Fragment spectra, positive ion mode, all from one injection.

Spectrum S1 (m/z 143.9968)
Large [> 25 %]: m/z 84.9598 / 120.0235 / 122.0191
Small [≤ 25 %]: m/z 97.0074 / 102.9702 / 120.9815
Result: Unknown. tR 1.8 min.

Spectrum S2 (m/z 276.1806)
Large [> 25 %]: m/z 216.1596 [C11H22NO3+ (loss of C2H4O2)] / 276.1810 [C13H26NO5+ precursor]
Small [≤ 25 %]: m/z 70.0658 / 198.1490 [C11H20NO2+ (loss of C2H6O3)]
Result: Likely formula C13H25NO5 ([M+H]+, ion C13H26NO5+). Confidence 0.99. tR 2.3 min.

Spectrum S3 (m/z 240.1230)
Large [> 25 %]: m/z 140.0704 [C7H10NO2+] / 240.1227 [C12H18NO4+ precursor]
Small [≤ 25 %]: m/z 55.0547 [C4H7+] / 83.0490 [C5H7O+] / 101.0595 [C5H9O2+] / 124.1433 / 125.0468 / 160.1535
Result: The ion is C12H18NO4+. Confidence 0.99. tR 1.2 min.

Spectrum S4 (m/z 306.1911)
Large [> 25 %]: m/z 228.1596 [C12H22NO3+ (loss of C2H6O3)] / 246.1698 [C12H24NO4+ (loss of C2H4O2)] / 252.1593 [C14H22NO3+ (loss of 3 H2O)] / 306.1911 [C14H28NO6+ precursor]
Small [≤ 25 %]: m/z 62.0605 [C2H8NO+] / 70.0654 [C4H8N+] / 72.0445 [C3H6NO+] / 84.0812 [C5H10N+] / 87.9739 / 132.0654 [C5H10NO3+] / 210.1489 [C12H20NO2+ (loss of C2H8O4)] / 226.1815 / 254.9264 / 270.1693 [C14H24NO4+ (loss of 2 H2O)] / 288.1788
Result: Likely formula C14H27NO6 ([M+H]+, ion C14H28NO6+). Confidence 0.99. tR 2.3 min.

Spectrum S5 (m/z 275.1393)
Large [> 25 %]: m/z 84.0808 [C5H10N+] / 112.0757 [C6H10NO+] / 130.0864 [C6H12NO2+] / 140.0706 [C7H10NO2+] / 257.1296 / 275.1385 [C15H19N2O3+ precursor]
Small [≤ 25 %]: m/z 70.0988 / 101.0597 [C5H9O2+] / 114.0663 / 217.1732 / 239.1174 [C15H15N2O+ (loss of 2 H2O)] / 250.1012
Result: Likely formula C15H18N2O3 ([M+H]+, ion C15H19N2O3+). Confidence 0.96. tR 2.5 min.
Structure candidates for C15H18N2O3 [M+H]+, most likely first: 10% O=C(O)CCCCNCC(=O)c1c[nH]c2ccccc12 (in silico); 90% none of these

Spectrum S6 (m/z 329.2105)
Large [> 25 %]: m/z 85.0650 [C5H9O+] / 269.1891 [C19H25O+ (loss of C2H4O2)] / 311.1994 [C21H27O2+ (loss of H2O)] / 329.2121 [C21H29O3+ precursor]
Small [≤ 25 %]: m/z 70.0654 / 78.0232 / 101.0591 [C5H9O2+] / 147.1176 [C11H15+] / 159.1170 [C12H15+] / 171.1167 [C13H15+] / 179.8753 / 183.1162 [C14H15+] / 199.1473 [C15H19+] / 225.1640 [C17H21+] / 243.1748 [C17H23O+ (loss of C4H6O2)] / 247.1680 / 251.1784 [C19H23+ (loss of C2H6O3)] / 267.1744 [C19H23O+ (loss of C2H6O2)] / 285.1853 [C19H25O2+ (loss of C2H4O)] / 287.2003 [C19H27O2+ (loss of C2H2O)]
Result: The ion is best explained as C21H29O3+. tR 2.7 min.

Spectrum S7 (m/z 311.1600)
Large [> 25 %]: m/z 311.1605 [C15H23N2O5+ precursor]
Small [≤ 25 %]: m/z 51.9444 / 55.0547 [C4H7+] / 84.0811 [C5H10N+] / 101.0597 [C5H9O2+] / 136.0179 / 149.0715 [C8H9N2O+] / 193.0972 [C10H13N2O2+] / 206.8096 / 211.1079 [C10H15N2O3+] / 267.1898 / 293.1472
Result: Tentative composition C15H23N2O5+. Confidence 0.68. tR 2.3 min.
Structure candidates for C15H22N2O5 [M+H]+, most likely first: 31% 5-[[3-(4-carboxybutoxy)-2-pyridinyl]amino]pentanoic acid, O=C(O)CCCCNc1ncccc1OCCCCC(=O)O; 3% O=C(O)CCCCN(CCCCC(=O)O)c1ncccc1O (in silico); 66% none of these

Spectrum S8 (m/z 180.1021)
Large [> 25 %]: m/z 55.0547 [C4H7+] / 80.0496 [C5H6N+] / 101.0597 [C5H9O2+ (loss of C5H5N)] / 180.1019 [C10H14NO2+ precursor]
Small [≤ 25 %]: m/z 56.9652 / 59.0496 [C3H7O+] / 83.0493 [C5H7O+ (loss of C5H7NO)] / 94.0651 [C6H8N+ (loss of C4H6O2)] / 120.0809 [C8H10N+ (loss of C2H4O2)] / 150.0914 [C9H12NO+ (loss of CH2O)]
Result: The ion is C10H14NO2+. Confidence 1.00. tR 2.4 min.
Structure candidates for C10H14NO2 [M]+, most likely first: 29% carboxybutylpyridinium, O=C(O)CCCC[n+]1ccccc1; 71% none of these

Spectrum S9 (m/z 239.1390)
Large [> 25 %]: m/z 175.1227 [C11H15N2+ (loss of CH2O2 + H2O)] / 221.1286 [C12H17N2O2+ (loss of H2O)] / 222.0763
Small [≤ 25 %]: m/z 84.0810 [C5H10N+] / 119.0611 [C7H7N2+] / 156.9898 / 171.9736 / 239.1403 [C12H19N2O3+ precursor]
Result: Likely formula C12H18N2O3 ([M+H]+, ion C12H19N2O3+). Confidence 0.81. tR 2.3 min.

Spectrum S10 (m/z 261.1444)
Large [> 25 %]: m/z 84.0443 [C4H6NO+] / 86.0965 [C5H12N+] / 132.1017 [C6H14NO2+]
Small [≤ 25 %]: m/z 89.0339 / 130.0500 [C5H8NO3+] / 198.1126 [C10H16NO3+ (loss of CH5NO2)] / 214.7560 / 244.1181 [C11H18NO5+ (loss of NH3)] / 261.1462 [C11H21N2O5+ precursor]
Result: [M+H]+, C11H20N2O5, CC(C)CC(N=C(O)CCC(N)C(=O)O)C(=O)O, gamma-Glutamylleucine [level 2] Regioisomers cannot be ruled out by MS2. (Organic acids and derivatives > Carboxylic acids and derivatives). tR 1.0 min.

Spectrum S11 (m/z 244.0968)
Large [> 25 %]: m/z 96.0442 [C5H6NO+] / 103.0541 [C8H7+] / 107.0490 [C7H7O+] / 131.0490 [C9H7O+] / 244.0964 [C14H14NO3+ precursor]
Small [≤ 25 %]: m/z 84.0808 / 86.0965 / 105.9175 / 191.9195
Result: The ion is C14H14NO3+. Confidence 0.94. tR 2.2 min.
Structure candidates for C14H14NO3 [M]+, most likely first: 30% 2-(3-hydroxypyridin-1-ium-1-yl)-3-phenylpropanoate, O=C(O)C(Cc1ccccc1)[n+]1cccc(O)c1; 70% none of these

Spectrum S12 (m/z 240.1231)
Large [> 25 %]: m/z 194.1171 [C11H16NO2+ (loss of CH2O2)] / 240.1233 [C12H18NO4+ precursor]
Small [≤ 25 %]: m/z 57.9648 / 69.8992 / 101.0593 [C5H9O2+] / 126.0549 [C6H8NO2+] / 127.9563 / 131.0853 [C10H11+] / 139.1230
Result: Tentative composition C12H18NO4+. Confidence 0.70. tR 2.4 min.

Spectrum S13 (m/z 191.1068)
Large [> 25 %]: m/z 131.0855 [C10H11+ (loss of C2H4O2)] / 145.1012 [C11H13+ (loss of CH2O2)] / 149.0961 [C10H13O+ (loss of C2H2O)] / 163.1118 [C11H15O+ (loss of CO)] / 191.1064 [C12H15O2+ precursor]
Small [≤ 25 %]: m/z 67.0546 [C5H7+] / 79.0543 [C6H7+] / 91.0540 [C7H7+] / 93.0699 [C7H9+ (loss of C5H6O2)] / 97.0648 [C6H9O+ (loss of C6H6O)] / 105.0698 [C8H9+ (loss of C4H6O2)] / 107.0491 [C7H7O+ (loss of C5H8O)] / 107.0854 [C8H11+ (loss of C4H4O2)] / 117.0696 [C9H9+ (loss of C3H6O2)] / 119.0857 [C9H11+ (loss of C3H4O2)] / 121.1013 [C9H13+ (loss of C3H2O2)] / 129.0694 [C10H9+ (loss of C2H6O2)] / 132.0885 / 135.1167 [C10H15+ (loss of C2O2)] / 147.0806 [C10H11O+ (loss of C2H4O)] / 164.1147 / 173.0958 [C12H13O+ (loss of H2O)]
Result: The ion is C12H15O2+. Confidence 1.00. tR 2.7 min.

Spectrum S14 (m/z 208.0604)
Large [> 25 %]: m/z 162.0549 [C9H8NO2+ (loss of CH2O2)]
Small [≤ 25 %]: m/z 84.9598 / 149.0595 [C9H9O2+ (loss of CHNO2)] / 163.0579 / 208.0603 [C10H10NO4+ precursor]
Result: Likely formula C10H9NO4 ([M+H]+, ion C10H10NO4+). Confidence 0.92. tR 2.0 min.

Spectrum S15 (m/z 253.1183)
Large [> 25 %]: m/z 164.1072 [C10H14NO+ (loss of C2H3NO3)] / 208.0971 [C11H14NO3+ (loss of CH3NO)] / 210.1119 [C11H16NO3+ (loss of HNCO)] / 235.1082 [C12H15N2O3+ (loss of H2O)] / 236.0922 [C12H14NO4+ (loss of NH3)]
Small [≤ 25 %]: m/z 50.0346 / 74.0885 / 136.1115 [C9H14N+] / 175.1999 / 189.1027 [C11H13N2O+ (loss of CH2O2 + H2O)] / 237.0951
Result: Likely formula C12H16N2O4 ([M+H]+, ion C12H17N2O4+). Confidence 0.88. tR 2.3 min.

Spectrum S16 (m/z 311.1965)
Large [> 25 %]: m/z 311.1962 [C16H27N2O4+ precursor]
Small [≤ 25 %]: m/z 84.0809 [C5H10N+] / 107.0491 [C7H7O+] / 123.0444 [C7H7O2+] / 125.0706 [C6H9N2O+] / 126.0997 / 207.1127 [C11H15N2O2+] / 209.1725 / 211.1441 [C11H19N2O2+] / 225.1222 / 293.1871
Result: Tentative composition C16H27N2O4+. Confidence 0.60. tR 2.4 min.

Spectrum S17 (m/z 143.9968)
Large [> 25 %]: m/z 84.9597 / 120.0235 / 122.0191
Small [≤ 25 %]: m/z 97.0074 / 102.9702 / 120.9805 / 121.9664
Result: Unassigned. tR 2.0 min.

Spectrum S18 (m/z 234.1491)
Large [> 25 %]: m/z 216.1385 [C14H18NO+ (loss of H2O)] / 234.1489 [C14H20NO2+ precursor]
Small [≤ 25 %]: m/z 107.0857 [C8H11+] / 121.1011 [C9H13+] / 135.1169 [C10H15+ (loss of C4H5NO2)] / 147.1169 [C11H15+ (loss of C3H5NO2)] / 148.0755 [C9H10NO+ (loss of C5H10O)] / 150.0917 [C9H12NO+ (loss of C5H8O)] / 173.1338 / 175.1483 [C13H19+ (loss of CHNO2)] / 176.1077 [C11H14NO+ (loss of C3H6O)] / 192.1392 / 196.9844
Result: The ion is C14H20NO2+. Confidence 0.99. tR 2.6 min.

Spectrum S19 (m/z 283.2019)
Large [> 25 %]: m/z 82.0652 [C5H8N+] / 84.0809 [C5H10N+] / 130.0862 [C6H12NO2+] / 219.1856 [C14H23N2+ (loss of CH2O2 + H2O)] / 237.1963 [C14H25N2O+ (loss of CH2O2)] / 283.2013 [C15H27N2O3+ precursor]
Small [≤ 25 %]: m/z 60.9437 / 102.1363 / 124.0568 / 154.1222 [C9H16NO+] / 174.2025 / 191.8180 / 202.1587 [C14H20N+ (loss of CH7NO3)]
Result: The ion is C15H27N2O3+. Confidence 0.96. tR 2.6 min.

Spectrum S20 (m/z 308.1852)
Large [> 25 %]: m/z 308.1849 [C17H26NO4+ precursor]
Small [≤ 25 %]: m/z 55.0548 [C4H7+] / 84.0809 [C5H10N+] / 101.0599 [C5H9O2+] / 122.0962 [C8H12N+] / 141.0923 / 182.1169 [C10H16NO2+] / 190.1228 [C12H16NO+] / 195.9843 / 208.1333 [C12H18NO2+]
Result: The ion is C17H26NO4+. Confidence 0.98. tR 2.6 min.

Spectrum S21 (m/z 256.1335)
Large [> 25 %]: m/z 101.0598 [C5H9O2+] / 156.0809 [C11H10N+] / 256.1331 [C16H18NO2+ precursor]
Small [≤ 25 %]: m/z 55.0547 [C4H7+] / 59.0496 / 78.9139 / 83.0493 [C5H7O+] / 84.0807 [C5H10N+] / 88.9016 / 112.0762 [C6H10NO+] / 140.0682 / 157.0838 / 232.9286
Result: Likely formula C16H18NO2 ([M]+, ion C16H18NO2+). Confidence 0.95. tR 2.5 min.
Structure candidates for C16H18NO2 [M]+, most likely first: 18% O=C(O)CCCC[n+]1ccc(-c2ccccc2)cc1 (in silico); 3% O=C(O)CCCC[n+]1cccc(-c2ccccc2)c1 (in silico); 79% none of these

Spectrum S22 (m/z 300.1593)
Large [> 25 %]: m/z 200.1069 [C13H14NO+] / 300.1600 [C18H22NO3+ precursor]
Small [≤ 25 %]: m/z 55.0547 [C4H7+] / 101.0598 [C5H9O2+] / 123.0446 [C7H7O2+] / 132.8368 / 142.1233 [C8H16NO+]
Result: The ion is C18H22NO3+. Confidence 0.99. tR 2.6 min.

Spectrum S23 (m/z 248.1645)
Large [> 25 %]: m/z 148.1121 [C10H14N+] / 248.1645 [C15H22NO2+ precursor]
Small [≤ 25 %]: m/z 84.0808 [C5H10N+] / 101.0596 [C5H9O2+] / 220.8676 / 245.2462
Result: The ion is C15H22NO2+. Confidence 0.97. tR 2.4 min.

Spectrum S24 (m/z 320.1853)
Large [> 25 %]: m/z 220.1337 [C13H18NO2+] / 320.1862 [C18H26NO4+ precursor]
Small [≤ 25 %]: m/z 101.0598 [C5H9O2+]
Result: Likely formula C18H25NO4 ([M+H]+, ion C18H26NO4+). Confidence 0.90. tR 2.6 min.

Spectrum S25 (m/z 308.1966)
Large [> 25 %]: m/z 84.0809 [C5H10N+] / 176.0699 [C10H10NO2+]
Small [≤ 25 %]: m/z 88.0755 / 95.0451 / 171.1489 [C9H19N2O+] / 263.1390 [C14H19N2O3+ (loss of C2H7N)] / 308.1969 [C16H26N3O3+ precursor]
Result: The ion is C16H26N3O3+. Confidence 0.98. tR 2.1 min.

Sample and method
Sample origin: Rattus
MS platform: Q Exactive
Study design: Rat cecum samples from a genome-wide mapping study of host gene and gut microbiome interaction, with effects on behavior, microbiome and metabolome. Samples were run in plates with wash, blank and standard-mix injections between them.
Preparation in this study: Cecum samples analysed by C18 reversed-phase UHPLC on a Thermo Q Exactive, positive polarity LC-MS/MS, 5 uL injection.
Material: cecum
Method: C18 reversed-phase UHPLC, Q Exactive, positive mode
Dataset: SEED - Rat Cecum
Tags: SEED, CMI, rat, cecum
Accession: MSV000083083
